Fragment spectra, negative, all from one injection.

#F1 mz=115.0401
71.050 100 C4H7O- (loss of CO2)
115.040 27 C5H7O3- (precursor)
99.925 25
97.931 19
97.029 10 C5H5O2- (loss of H2O)
69.987 6
Assignment: C5H7O3-; most likely C5H8O3 as [M-H]-. No structure assigned. Confidence 0.95.
Possible structures for C5H8O3 [M-H]- (probability): 3-Oxopentanoic acid, CCC(=O)CC(=O)O, p=0.29; Levulinic acid, CC(=O)CCC(=O)O, p=0.10; 5-oxopentanoate, O=CCCCC(=O)O, p=0.07; 2-hydroxy-3-methylbut-3-enoic acid, C=C(C)C(O)C(=O)O, p=0.05; not listed, p=0.49

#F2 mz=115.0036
71.014 100 C3H3O2- (loss of CO2)
70.044 5
68.981 4
99.926 4
115.004 3 C4H3O4- (precursor)
Assignment: C4H3O4-; most likely C4H4O4 as [M-H]-. No structure assigned. Confidence 0.97.
Possible structures for C4H4O4 [M-H]- (probability): Fumaric acid, O=C(O)C=CC(=O)O, p=0.16; 3-hydroxy-4-oxobut-2-enoic acid, O=CC(O)=CC(=O)O, p=0.03; not listed, p=0.81

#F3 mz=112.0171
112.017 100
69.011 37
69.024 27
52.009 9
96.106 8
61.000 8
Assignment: Not annotated.

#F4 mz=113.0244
85.029 100 C4H5O2- (loss of CO)
57.034 21 C3H5O- (loss of C2O2)
69.994 17
70.000 15
Assignment: C5H5O3-; most likely C5H6O3 as [M-H]-. No structure assigned. Confidence 0.98.
Possible structures for C5H6O3 [M-H]- (probability): CC1=C(O)C(=O)CO1, p=0.34; not listed, p=0.66

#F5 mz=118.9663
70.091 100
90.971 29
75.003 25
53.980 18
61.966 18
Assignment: Not annotated.

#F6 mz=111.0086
111.009 100 C5H3O3- (precursor)
67.019 97 C4H3O- (loss of CO2)
70.982 13
83.950 4
53.987 4
70.963 3
Assignment: C5H3O3-; most likely C5H4O3 as [M-H]-. No structure assigned. Confidence 0.98.
Possible structures for C5H4O3 [M-H]- (probability): 3-Furoic acid, O=C(O)c1ccoc1, p=0.30; 2-Furoic acid, O=C(O)c1ccco1, p=0.04; not listed, p=0.66

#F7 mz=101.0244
57.034 100 C3H5O- (loss of CO2)
69.901 75
83.931 15
Assignment: Composition C4H5O3-; not identified further. Confidence 1.00.

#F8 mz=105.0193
105.019 100 C3H5O4- (precursor)
75.008 64 C2H3O3- (loss of CH2O)
72.993 13 C2HO3- (loss of CH4O)
98.131 11
93.130 11
59.013 11 C2H3O2- (loss of CH2O2)
84.114 6
Assignment: Composition C3H5O4-; not identified further. Likely class: Organooxygen compounds. Confidence 0.99.

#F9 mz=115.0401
59.013 100 C2H3O2- (loss of C3H4O)
71.050 80 C4H7O- (loss of CO2)
99.926 68
97.931 48
115.040 17 C5H7O3- (precursor)
102.989 14
Assignment: C5H7O3-; most likely C5H8O3 as [M-H]-. No structure assigned. Confidence 0.94.
Possible structures for C5H8O3 [M-H]- (probability): 3-hydroxypent-3-enoic acid, CC=C(O)CC(=O)O, p=0.11; 5-oxopentanoate, O=CCCCC(=O)O, p=0.10; not listed, p=0.79

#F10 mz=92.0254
92.026 100 C4H2N3- (precursor)
65.014 97 C3HN2- (loss of HCN)
50.003 20 C3N- (loss of CH2N2)
65.998 4
Assignment: C4H2N3-; most likely C4H3N3 as [M-H]-. No structure assigned. Confidence 0.98.

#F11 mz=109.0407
67.030 100 C3H3N2- (loss of C2H2O)
109.041 33 C5H5N2O- (precursor)
68.014 29 C3H2NO- (loss of C2H3N)
82.030 20 C4H4NO- (loss of HCN)
66.009 17
58.030 11
65.014 8 C3HN2- (loss of C2H4O)
50.003 5 C3N- (loss of C2H5NO)
Assignment: C5H5N2O-; most likely C5H6N2O as [M-H]-. No structure assigned. Confidence 0.96.
Possible structures for C5H6N2O [M-H]- (probability): N-[(Z)-2-cyanoethenyl]acetamide, CC(=O)NC=CC#N, p=0.50; N-(1-cyanoethenyl)acetamide, C=C(C#N)NC(C)=O, p=0.12; 1-Acetylimidazole, CC(=O)n1ccnc1, p=0.04; not listed, p=0.34

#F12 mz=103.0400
59.013 100 C2H3O2- (loss of C2H4O)
69.964 38
69.958 9
103.040 8 C4H7O3- (precursor)
58.053 6
81.982 3
Assignment: Composition C4H7O3-; not identified further. Confidence 1.00.

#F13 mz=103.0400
57.034 100 C3H5O- (loss of CH2O2)
103.040 70 C4H7O3- (precursor)
73.029 12 C3H5O2- (loss of CH2O)
58.037 3
Assignment: Composition C4H7O3-; not identified further. Confidence 1.00.

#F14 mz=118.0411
64.019 100 C4H2N- (loss of C2H2N2)
66.009 87
118.041 50 C6H4N3- (precursor)
100.926 29
77.014 17 C4HN2- (loss of C2H3N)
91.030 16 C5H3N2- (loss of HCN)
65.014 10 C3HN2- (loss of C3H3N)
50.003 8 C3N- (loss of C3H4N2)
70.884 4
Assignment: C6H4N3-; most likely C6H5N3 as [M-H]-. No structure assigned. Confidence 0.89.

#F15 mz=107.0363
65.014 100 C3HN2- (loss of CH2N2)
107.036 83 C4H3N4- (precursor)
69.944 19
84.041 6
Assignment: C4H3N4-; most likely C4H4N4 as [M-H]-. No structure assigned. Confidence 0.99.

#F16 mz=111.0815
111.081 100 C7H11O- (precursor)
69.034 98 C4H5O- (loss of C3H6)
67.019 6 C4H3O- (loss of C3H8)
83.050 5 C5H7O- (loss of C2H4)
Assignment: C7H11O-; most likely C7H12O as [M-H]-. No structure assigned. Confidence 0.97.
Possible structures for C7H12O [M-H]- (probability): 2-methylhexa-2,4-dien-3-ol, CC=CC(O)=C(C)C, p=0.21; 1,6-Heptadien-4-ol, C=CCC(O)CC=C, p=0.10; 4-methylcyclohexen-1-ol, CC1CC=C(O)CC1, p=0.07; 1-cyclopropylidenebutan-1-ol, CCCC(O)=C1CC1, p=0.03; not listed, p=0.59

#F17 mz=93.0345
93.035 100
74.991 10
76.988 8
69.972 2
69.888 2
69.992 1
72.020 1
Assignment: No annotation.

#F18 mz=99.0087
99.009 100 C4H3O3- (precursor)
55.018 52 C3H3O- (loss of CO2)
69.951 20
70.962 8
80.963 4
66.923 3
58.986 3
97.086 3
76.014 3
72.904 3
81.953 3
Assignment: C4H3O3-; most likely C4H4O3 as [M-H]-. No structure assigned. Confidence 0.99.
Possible structures for C4H4O3 [M-H]- (probability): Succinic anhydride, O=C1CCC(=O)O1, p=0.35; not listed, p=0.65
